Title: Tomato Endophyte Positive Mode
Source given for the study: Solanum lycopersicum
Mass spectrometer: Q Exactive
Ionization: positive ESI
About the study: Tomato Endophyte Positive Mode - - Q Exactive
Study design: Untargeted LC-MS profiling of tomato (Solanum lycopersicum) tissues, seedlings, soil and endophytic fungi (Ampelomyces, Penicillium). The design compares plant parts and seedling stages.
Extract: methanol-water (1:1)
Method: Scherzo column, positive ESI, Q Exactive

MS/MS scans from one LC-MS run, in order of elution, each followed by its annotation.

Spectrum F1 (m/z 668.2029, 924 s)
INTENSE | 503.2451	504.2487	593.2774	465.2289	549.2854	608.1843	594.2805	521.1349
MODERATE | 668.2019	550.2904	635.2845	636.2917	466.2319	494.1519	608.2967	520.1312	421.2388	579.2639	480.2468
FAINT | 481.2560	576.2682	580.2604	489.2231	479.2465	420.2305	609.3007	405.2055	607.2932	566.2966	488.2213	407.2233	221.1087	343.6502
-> No annotation.

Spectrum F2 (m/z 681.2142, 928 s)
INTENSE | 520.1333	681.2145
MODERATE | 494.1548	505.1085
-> No confident match or formula.

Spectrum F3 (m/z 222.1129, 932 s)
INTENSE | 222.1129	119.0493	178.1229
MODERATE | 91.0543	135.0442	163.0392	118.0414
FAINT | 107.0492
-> Peaks explained: 178.1229 C11H16NO+, 119.0493 C8H7O+. Composition C12H16NO3+; not identified further.

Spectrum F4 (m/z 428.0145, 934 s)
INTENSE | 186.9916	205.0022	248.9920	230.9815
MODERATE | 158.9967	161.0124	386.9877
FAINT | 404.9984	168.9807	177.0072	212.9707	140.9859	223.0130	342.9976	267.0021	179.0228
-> No annotation.

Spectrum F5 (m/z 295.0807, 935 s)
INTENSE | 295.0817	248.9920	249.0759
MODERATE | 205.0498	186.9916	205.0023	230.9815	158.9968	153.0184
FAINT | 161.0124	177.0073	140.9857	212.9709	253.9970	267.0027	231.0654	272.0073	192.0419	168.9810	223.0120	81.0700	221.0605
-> Unknown.

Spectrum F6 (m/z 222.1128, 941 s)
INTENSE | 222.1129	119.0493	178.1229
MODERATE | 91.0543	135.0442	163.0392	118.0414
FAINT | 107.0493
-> Composition C12H16NO3+; not identified further.

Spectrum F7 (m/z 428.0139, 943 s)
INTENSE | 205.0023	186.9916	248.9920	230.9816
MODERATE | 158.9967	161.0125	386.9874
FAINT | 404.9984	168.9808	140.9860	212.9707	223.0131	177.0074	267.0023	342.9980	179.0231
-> Unknown.

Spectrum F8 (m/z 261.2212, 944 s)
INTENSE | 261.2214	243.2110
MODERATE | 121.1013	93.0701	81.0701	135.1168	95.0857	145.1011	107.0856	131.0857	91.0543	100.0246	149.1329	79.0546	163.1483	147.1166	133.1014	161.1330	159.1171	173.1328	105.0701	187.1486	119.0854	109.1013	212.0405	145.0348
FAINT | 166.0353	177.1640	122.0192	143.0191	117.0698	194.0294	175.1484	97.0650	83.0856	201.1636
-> Assigned ions: 243.2110 C18H27+, 121.1013 C9H13+, 93.0701 C7H9+. Composition C18H29O+; not identified further. Class: Fatty Acyls.

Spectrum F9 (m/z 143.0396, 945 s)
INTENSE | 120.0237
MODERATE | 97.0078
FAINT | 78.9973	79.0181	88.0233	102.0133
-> Unknown.

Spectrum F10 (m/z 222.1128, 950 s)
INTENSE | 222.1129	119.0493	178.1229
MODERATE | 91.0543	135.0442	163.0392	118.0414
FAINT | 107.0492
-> Fragment formulas: 178.1229 C11H16NO+, 119.0493 C8H7O+. Composition C12H16NO3+; not identified further.

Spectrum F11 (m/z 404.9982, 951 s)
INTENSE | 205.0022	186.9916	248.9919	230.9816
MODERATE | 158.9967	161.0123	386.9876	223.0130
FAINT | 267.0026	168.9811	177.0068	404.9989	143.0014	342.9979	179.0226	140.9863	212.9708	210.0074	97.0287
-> Not annotated.

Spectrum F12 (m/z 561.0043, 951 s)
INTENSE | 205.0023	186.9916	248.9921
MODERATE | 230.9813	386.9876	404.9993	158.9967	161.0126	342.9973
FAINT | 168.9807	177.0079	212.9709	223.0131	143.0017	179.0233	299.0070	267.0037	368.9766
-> No confident match or formula.

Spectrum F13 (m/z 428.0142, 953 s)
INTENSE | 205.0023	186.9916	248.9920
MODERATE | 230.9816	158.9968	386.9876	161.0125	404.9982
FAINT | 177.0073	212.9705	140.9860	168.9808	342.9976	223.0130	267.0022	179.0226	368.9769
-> Unknown.

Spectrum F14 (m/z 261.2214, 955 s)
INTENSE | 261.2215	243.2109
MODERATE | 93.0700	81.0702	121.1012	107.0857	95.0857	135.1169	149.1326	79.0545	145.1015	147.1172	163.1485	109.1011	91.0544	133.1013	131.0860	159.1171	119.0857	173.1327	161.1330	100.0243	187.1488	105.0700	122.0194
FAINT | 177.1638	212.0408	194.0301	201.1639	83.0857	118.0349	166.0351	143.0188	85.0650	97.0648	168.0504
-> Main product ions: 243.2109 C18H27+, 93.0700 C7H9+, 81.0702 C6H9+. Composition C18H29O+; not identified further. Class: Fatty Acyls.

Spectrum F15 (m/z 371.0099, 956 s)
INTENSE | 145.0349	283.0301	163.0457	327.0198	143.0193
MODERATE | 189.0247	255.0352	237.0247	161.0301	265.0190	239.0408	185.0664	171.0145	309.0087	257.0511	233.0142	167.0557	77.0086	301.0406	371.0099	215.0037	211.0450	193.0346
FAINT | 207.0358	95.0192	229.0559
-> Not annotated.

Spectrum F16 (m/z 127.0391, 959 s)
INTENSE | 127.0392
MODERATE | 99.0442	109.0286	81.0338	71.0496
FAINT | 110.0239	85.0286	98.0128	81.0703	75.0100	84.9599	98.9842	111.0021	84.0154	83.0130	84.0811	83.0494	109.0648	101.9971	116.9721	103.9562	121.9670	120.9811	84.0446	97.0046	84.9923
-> Composition C6H7O3+; not identified further.

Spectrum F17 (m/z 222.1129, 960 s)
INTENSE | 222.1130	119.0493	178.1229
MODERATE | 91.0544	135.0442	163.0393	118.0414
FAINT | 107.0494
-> Main product ions: 178.1229 C11H16NO+, 163.0393 C9H7O3+, 135.0442 C8H7O2+, 119.0493 C8H7O+, 107.0494 C7H7O+, 91.0544 C7H7+. Composition C12H16NO3+; not identified further.
